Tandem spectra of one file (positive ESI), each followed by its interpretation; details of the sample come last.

MsmsSpectrum(spectrumId="F1", parentMz=239.1188, charge="1+", mzs=[80.0498, 94.0655, 118.0651, 130.0656, 146.0602, 147.0681, 158.0598, 160.0759, 176.0711, 198.0919, 211.1233, 222.0919, 224.0954, 239.1184], intensities=[2, 2, 7, 2, 25, 25, 2, 6, 1, 9, 7, 2, 5, 100], ann=["C5H6N+ loss of C10H9NO", "C6H8N+ loss of C9H7NO", "C8H8N+ loss of C7H7NO", "C9H8N+ loss of C6H7NO", "C9H8NO+ loss of C6H7N", "C9H9NO+•", "C10H8NO+ loss of C5H7N", "C10H10NO+ loss of C5H5N", "", "C13H12NO+ loss of C2H3N", "C14H15N2+ loss of CO", "C15H12NO+ loss of NH3", "C14H12N2O+•", "C15H15N2O+ (precursor)"])
Annotation: Ion formula C15H15N2O+; adduct and structure open. (p = 1.00). Elutes at 7.5 min.

MsmsSpectrum(spectrumId="F2", parentMz=526.4322, charge="1+", mzs=[89.0599, 133.0861, 177.1123, 239.1499, 283.1759, 327.2017, 485.3214], intensities=[100, 73, 17, 4, 3, 48, 8], ann=["", "", "", "", "", "C14H31O8+ loss of C13H29N", ""])
Annotation: Ion C27H60NO8+, likely [M+NH4]+ of C27H56O8; structure open. Class: Organooxygen compounds. (p = 0.98). Elutes at 7.1 min.
Structure candidates for C27H56O8 [M+NH4]+, most likely first: CCCCCCCCCCCCCOCCOCCOCCOCCOCCOCCOCCO, p=0.19 | CCCCCCCCCCCC(C)OCCOCCOCCOCCOCCOCCOCCO (in silico), p=0.10 | not listed, p=0.71

MsmsSpectrum(spectrumId="F3", parentMz=459.3474, charge="1+", mzs=[81.0702, 95.0856, 109.1013, 149.0964, 163.1121, 165.0912, 177.0915, 191.1074, 199.1115, 203.1072, 205.1230, 413.3448, 441.3372, 459.3524], intensities=[6, 7, 4, 10, 5, 100, 9, 8, 6, 6, 12, 7, 14, 6], ann=["C6H9+", "C7H11+", "C8H13+", "C10H13O+", "C11H15O+", "C10H13O2+", "C11H13O2+", "C12H15O2+", "C14H15O+", "C13H15O2+", "C13H17O2+", "", "C29H45O3+ loss of H2O", "C29H47O4+ (precursor)"])
Annotation: Ion formula C29H47O4+; adduct and structure open. Class: Prenol lipids. (p = 1.00). Elutes at 7.5 min.

MsmsSpectrum(spectrumId="F4", parentMz=512.4163, charge="1+", mzs=[89.0599, 133.0861, 177.1127, 283.1753, 327.2018], intensities=[100, 72, 17, 4, 47], ann=["C4H9O2+", "C6H13O3+", "C8H17O4+", "C12H27O7+", "C14H31O8+ loss of C12H27N"])
Annotation: Ion C26H58NO8+, likely [M+NH4]+ of C26H54O8; structure open. Class: Organooxygen compounds. (p = 0.96). Elutes at 6.7 min.
Structure candidates for C26H54O8 [M+NH4]+, most likely first: Dodecylheptaglycol, CCCCCCCCCCCCOCCOCCOCCOCCOCCOCCOCCO, p=0.30 | CCCCCCCCCCC(C)OCCOCCOCCOCCOCCOCCOCCO (in silico), p=0.05 | not listed, p=0.65

MsmsSpectrum(spectrumId="F5", parentMz=192.1243, charge="1+", mzs=[108.0557, 109.0762, 110.0715, 111.0794, 112.0871, 119.0493, 124.0872, 134.0718, 149.0824, 150.0900, 150.1028, 151.0979, 175.0980, 192.1245], intensities=[20, 25, 35, 20, 23, 32, 18, 18, 47, 15, 27, 61, 36, 100], ann=["C5H6N3+ loss of C4H8N2", "C6H9N2+ loss of C3H5N3", "C5H8N3+ loss of C4H6N2", "", "C5H10N3+ loss of C4H4N2", "", "C6H10N3+ loss of C3H4N2", "C7H8N3+ loss of C2H6N2", "C7H9N4+ loss of C2H5N", "C7H10N4+•", "C8H12N3+ loss of CH2N2", "C7H11N4+ loss of C2H3N", "C9H11N4+ loss of NH3", "C9H14N5+ (precursor)"])
Annotation: Ion formula C9H14N5+; adduct and structure open. (p = 1.00). Elutes at 7.5 min.

MsmsSpectrum(spectrumId="F6", parentMz=190.1084, charge="1+", mzs=[80.0498, 85.0399, 107.0606, 108.0561, 110.0714, 122.0714, 124.0871, 148.0743, 148.0869, 149.0823, 150.0900, 163.0979, 173.0826, 190.1083], intensities=[10, 4, 6, 9, 3, 5, 10, 3, 8, 100, 7, 5, 8, 21], ann=["C5H6N+ loss of C4H6N4", "", "C6H7N2+ loss of C3H5N3", "C5H6N3+ loss of C4H6N2", "", "C6H8N3+ loss of C3H4N2", "C6H10N3+ loss of C3H2N2", "", "C8H10N3+ loss of CH2N2", "C7H9N4+ loss of C2H3N", "", "C8H11N4+ loss of HCN", "C9H9N4+ loss of NH3", "C9H12N5+ (precursor)"])
Annotation: Ion formula C9H12N5+; adduct and structure open. (p = 0.99). Elutes at 7.8 min.

MsmsSpectrum(spectrumId="F7", parentMz=167.0928, charge="1+", mzs=[85.0763, 109.0762, 111.0917, 124.0872, 125.0824, 126.1028, 150.1029, 167.0930], intensities=[3, 10, 4, 7, 100, 5, 13, 14], ann=["", "C6H9N2+ loss of CH2N2O", "C6H11N2+ loss of CN2O", "C6H10N3+ loss of HNCO", "C5H9N4+ loss of C2H2O", "", "", "C7H11N4O+ (precursor)"])
Annotation: Ion C7H11N4O+, likely [M+H]+ of C7H10N4O; structure open. Class: Organonitrogen compounds. (p = 0.91). Elutes at 7.5 min.
Structure candidates for C7H10N4O [M+H]+, most likely first: CC(=O)Nc1nc(C)nc(C)n1 (in silico), p=0.09 | CC(=O)Nc1nnc(C)c(C)n1 (in silico), p=0.05 | N-(4-amino-2-methylpyrimidin-5-yl)acetamide, CC(=O)Nc1cnc(C)nc1N, p=0.04 | not listed, p=0.82

MsmsSpectrum(spectrumId="F8", parentMz=189.1138, charge="1+", mzs=[107.0606, 147.0670, 148.0871, 149.0948, 162.1028, 189.1138], intensities=[64, 3, 100, 4, 3, 49], ann=["C6H7N2+ loss of C4H6N2", "", "C8H10N3+ loss of C2H3N", "", "", "C10H13N4+ (precursor)"])
Annotation: Ion formula C10H13N4+; adduct and structure open. (p = 0.99). Elutes at 7.7 min.

MsmsSpectrum(spectrumId="F9", parentMz=409.3468, charge="1+", mzs=[81.0701, 95.0855, 107.0857, 109.1014, 121.1011, 149.1325, 175.1485, 177.1641, 189.1640, 201.1641, 203.1800, 259.2065, 391.3354, 409.3463], intensities=[21, 37, 18, 42, 24, 19, 18, 26, 20, 33, 20, 26, 45, 100], ann=["C6H9+", "C7H11+", "C8H11+", "C8H13+", "C9H13+", "C11H17+", "C13H19+", "C13H21+", "C14H21+", "C15H21+", "C15H23+", "C18H27O+ loss of C11H18", "C29H43+ loss of H2O", "C29H45O+ (precursor)"])
Annotation: Ion formula C29H45O+; adduct and structure open. (p = 1.00). Elutes at 7.2 min.

MsmsSpectrum(spectrumId="F10", parentMz=441.3733, charge="1+", mzs=[95.0857, 107.0857, 109.1013, 121.1014, 135.1170, 149.1328, 161.1326, 163.1482, 175.1485, 189.1640, 203.1797, 215.1798, 229.1956, 423.3628], intensities=[100, 45, 61, 54, 56, 45, 50, 67, 39, 44, 69, 46, 45, 62], ann=["C7H11+", "C8H11+", "C8H13+", "C9H13+", "C10H15+", "C11H17+", "C12H17+", "C12H19+", "C13H19+", "C14H21+", "C15H23+", "C16H23+", "C17H25+", "C30H47O+ loss of H2O"])
Annotation: Ion formula C30H49O2+; adduct and structure open. Class: Prenol lipids. (p = 1.00). Elutes at 7.1 min.

MsmsSpectrum(spectrumId="F11", parentMz=377.3271, charge="1+", mzs=[89.0599, 90.9767, 107.0699, 133.0860, 151.0966, 177.1125, 195.1230, 294.1210, 312.8850, 330.8385, 336.7183], intensities=[100, 12, 6, 48, 10, 11, 63, 5, 5, 3, 4], ann=["", "", "C4H11O3+", "", "C6H15O4+", "", "C8H19O5+ loss of C13H26", "", "", "", ""])
Annotation: Ion C21H45O5+, likely [M+H]+ of C21H44O5; structure open. Class: Organooxygen compounds. (p = 0.98). Elutes at 7.2 min.
Structure candidates for C21H44O5 [M+H]+, most likely first: 2-[2-[2-(2-tridecoxyethoxy)ethoxy]ethoxy]ethanol, CCCCCCCCCCCCCOCCOCCOCCOCCO, p=0.46 | 2-[2-[2-[2-(11-methyldodecoxy)ethoxy]ethoxy]ethoxy]ethanol, CC(C)CCCCCCCCCCOCCOCCOCCOCCO, p=0.03 | not listed, p=0.51

MsmsSpectrum(spectrumId="F12", parentMz=202.1088, charge="1+", mzs=[79.0293, 93.0449, 120.0558, 121.0637, 134.0713, 136.0869, 161.0824, 162.0899, 175.0982, 179.0930, 202.1089], intensities=[7, 8, 20, 5, 7, 3, 100, 4, 5, 13, 41], ann=["C4H3N2+ loss of C6H9N3", "C5H5N2+ loss of C5H7N3", "C6H6N3+ loss of C4H6N2", "", "C7H8N3+ loss of C3H4N2", "", "C8H9N4+ loss of C2H3N", "", "C9H11N4+ loss of HCN", "", "C10H12N5+ (precursor)"])
Annotation: Ion formula C10H12N5+; adduct and structure open. (p = 0.99). Elutes at 7.8 min.

MsmsSpectrum(spectrumId="F13", parentMz=482.4059, charge="1+", mzs=[89.0599, 90.9769, 133.0861, 177.1123, 195.1228, 239.1492, 283.1754, 423.3635, 441.3735], intensities=[100, 3, 70, 21, 5, 3, 70, 5, 4], ann=["", "", "", "", "C8H19O5+", "", "C12H27O7+ loss of C13H29N", "", ""])
Annotation: Ion C25H56NO7+, likely [M+NH4]+ of C25H52O7; structure open. Class: Organooxygen compounds. (p = 0.91). Elutes at 7.1 min.
Structure candidates for C25H52O7 [M+NH4]+, most likely first: CCCCCCCCCCCCCOCCOCCOCCOCCOCCOCCO, p=0.28 | CCCCCCCCCCCC(C)OCCOCCOCCOCCOCCOCCO (in silico), p=0.06 | not listed, p=0.66

MsmsSpectrum(spectrumId="F14", parentMz=364.3577, charge="1+", mzs=[81.0702, 83.0858, 85.1016, 95.0856, 97.1016, 100.1121, 107.0855, 114.0917, 121.1013, 135.1168, 149.1331, 265.2523, 282.2799, 364.3579], intensities=[3, 13, 2, 4, 7, 11, 2, 3, 2, 4, 2, 2, 4, 100], ann=["C6H9+", "C6H11+", "C6H13+", "C7H11+", "C7H13+", "C6H14N+", "C8H11+", "C6H12NO+", "C9H13+", "C10H15+", "C11H17+", "C18H33O+ loss of C6H13N", "C18H36NO+ loss of C6H10", "C24H46NO+ (precursor)"])
Annotation: Ion C24H46NO+, likely [M+H]+ of C24H45NO; structure open. (p = 0.87). Elutes at 8.0 min.

MsmsSpectrum(spectrumId="F15", parentMz=394.3528, charge="1+", mzs=[89.0599, 107.0704, 133.0860, 151.0967, 177.1125, 195.1229, 394.3475], intensities=[80, 6, 48, 8, 9, 100, 13], ann=["", "C4H11O3+", "", "C6H15O4+", "", "C8H19O5+ loss of C13H29N", ""])
Annotation: Ion C21H48NO5+, likely [M+NH4]+ of C21H44O5; structure open. Class: Organooxygen compounds. (p = 0.98). Elutes at 7.2 min.
Structure candidates for C21H44O5 [M+NH4]+, most likely first: 2-[2-[2-(2-tridecoxyethoxy)ethoxy]ethoxy]ethanol, CCCCCCCCCCCCCOCCOCCOCCOCCO, p=0.13 | 2-[2-[2-(2-tridecan-7-yloxyethoxy)ethoxy]ethoxy]ethanol, CCCCCCC(CCCCCC)OCCOCCOCCOCCO, p=0.06 | CCCCCCCCCCCC(C)OCCOCCOCCOCCO (in silico), p=0.04 | not listed, p=0.77

MsmsSpectrum(spectrumId="F16", parentMz=570.4585, charge="1+", mzs=[87.0443, 89.0599, 133.0861, 177.1121, 221.1391, 239.1483, 371.2280, 502.2989], intensities=[5, 100, 74, 19, 3, 3, 27, 15], ann=["C4H7O2+", "C4H9O2+", "C6H13O3+", "C8H17O4+", "", "", "C16H35O9+ loss of C13H29N", ""])
Annotation: Ion C29H64NO9+, likely [M+NH4]+ of C29H60O9; structure open. Class: Organooxygen compounds. (p = 0.96). Elutes at 7.1 min.
Structure candidates for C29H60O9 [M+NH4]+, most likely first: CCCCCCCCCCCC(C)OCCOCCOCCOCCOCCOCCOCCOCCO, p=0.26 | CCCCCCCCCCCCCOCCOCCOCCOCCOCCOCCOCCOCCO, p=0.14 | CCCCCCCCCCC(CC)OCCOCCOCCOCCOCCOCCOCCOCCO (in silico), p=0.04 | CCCCCCC(CCCCCC)OCCOCCOCCOCCOCCOCCOCCOCCO (in silico), p=0.03 | not listed, p=0.53

MsmsSpectrum(spectrumId="F17", parentMz=496.4234, charge="1+", mzs=[89.0599, 133.0862, 177.1123, 195.1230, 283.1756], intensities=[100, 62, 21, 5, 62], ann=["", "", "", "C8H19O5+", "C12H27O7+"])
Annotation: Ion C26H58NO7+, likely [M+NH4]+ of C26H54O7; structure open. Class: Organooxygen compounds. (p = 0.92). Elutes at 7.4 min.
Structure candidates for C26H54O7 [M+NH4]+, most likely first: 3,6,9,12,15,18-Hexaoxadotriacontan-1-ol, CCCCCCCCCCCCCCOCCOCCOCCOCCOCCOCCO, p=0.30 | CCCCCCCCCCCCC(C)OCCOCCOCCOCCOCCOCCO (in silico), p=0.07 | not listed, p=0.63

MsmsSpectrum(spectrumId="F18", parentMz=445.3685, charge="1+", mzs=[81.0700, 83.0858, 95.0860, 97.1015, 111.1170, 149.0965, 163.1117, 165.0913, 177.0913, 191.1069, 203.1073, 205.1226, 231.1387, 427.3585], intensities=[5, 8, 5, 6, 4, 9, 6, 100, 8, 8, 8, 15, 4, 15], ann=["C6H9+", "C6H11+", "C7H11+", "C7H13+", "", "C10H13O+", "C11H15O+", "C10H13O2+", "C11H13O2+", "C12H15O2+", "C13H15O2+", "C13H17O2+", "", "C29H47O2+ loss of H2O"])
Annotation: Ion formula C29H49O3+; adduct and structure open. Class: Prenol lipids. (p = 1.00). Elutes at 7.6 min.

MsmsSpectrum(spectrumId="F19", parentMz=153.1135, charge="1+", mzs=[83.0606, 85.0763, 95.0606, 97.0762, 109.0762, 110.0715, 111.0794, 111.0916, 112.0871, 126.1028, 136.0872, 153.1136], intensities=[4, 13, 24, 4, 9, 39, 49, 27, 100, 5, 37, 76], ann=["C4H7N2+ loss of C3H6N2", "C4H9N2+ loss of C3H4N2", "C5H7N2+ loss of C2H6N2", "C5H9N2+ loss of C2H4N2", "C6H9N2+ loss of CH4N2", "C5H8N3+ loss of C2H5N", "", "C6H11N2+ loss of CH2N2", "C5H10N3+ loss of C2H3N", "C6H12N3+ loss of HCN", "C7H10N3+ loss of NH3", "C7H13N4+ (precursor)"])
Annotation: Ion formula C7H13N4+; adduct and structure open. (p = 1.00). Elutes at 7.7 min.

MsmsSpectrum(spectrumId="F20", parentMz=427.3578, charge="1+", mzs=[81.0702, 95.0857, 107.0860, 109.1014, 121.1012, 133.1014, 175.1482, 177.1640, 189.1633, 201.1638, 203.1799, 219.1748, 409.3469, 427.3585], intensities=[27, 71, 31, 48, 35, 29, 41, 100, 27, 24, 28, 25, 58, 45], ann=["C6H9+", "C7H11+", "C8H11+", "C8H13+", "C9H13+", "C10H13+", "C13H19+", "C13H21+", "C14H21+", "C15H21+", "C15H23+", "C15H23O+", "C29H45O+ loss of H2O", "C29H47O2+ (precursor)"])
Annotation: Ion formula C29H47O2+; adduct and structure open. (p = 1.00). Elutes at 7.2 min.
Structure candidates for C29H46O2 [M+H]+, most likely first: CC1(C)CCC2(C=O)CCC3C(=CCC4C3(C)CCC3C(C)(C)C(O)CCC34C)C2C1, p=0.12 | CC1C(O)CCC2(C)C1CCC1(C)C2CC=C2C3CC(C)(C)CCC3(C=O)CCC21C, p=0.10 | CC1CCC2(C=O)CCC3(C)C(=CCC4C5(C)CCC(O)C(C)(C)C5CCC43C)C2C1, p=0.07 | C=C(C)C1CCC2(C=O)CCC3(C)C(CCC4C5(C)CCC(O)C(C)C5CCC43C)C12, p=0.04 | not listed, p=0.67

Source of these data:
Organism: Mus musculus
MS platform: Q Exactive
Study design: Fecal metabolomics of mice on normal chow or high-fat diet, given a bile salt hydrolase (BSH) treatment, an inactive BSH control, or a vehicle. The design tests how BSH activity and diet change the fecal metabolome.
Preparation in this study: Fecal extracts analysed by untargeted LC-MS/MS on a Q Exactive.
Material: feces
Treatment: BSH active (BSH+)
Medium: normal chow diet
Project: BSH diet mouse fecal QE
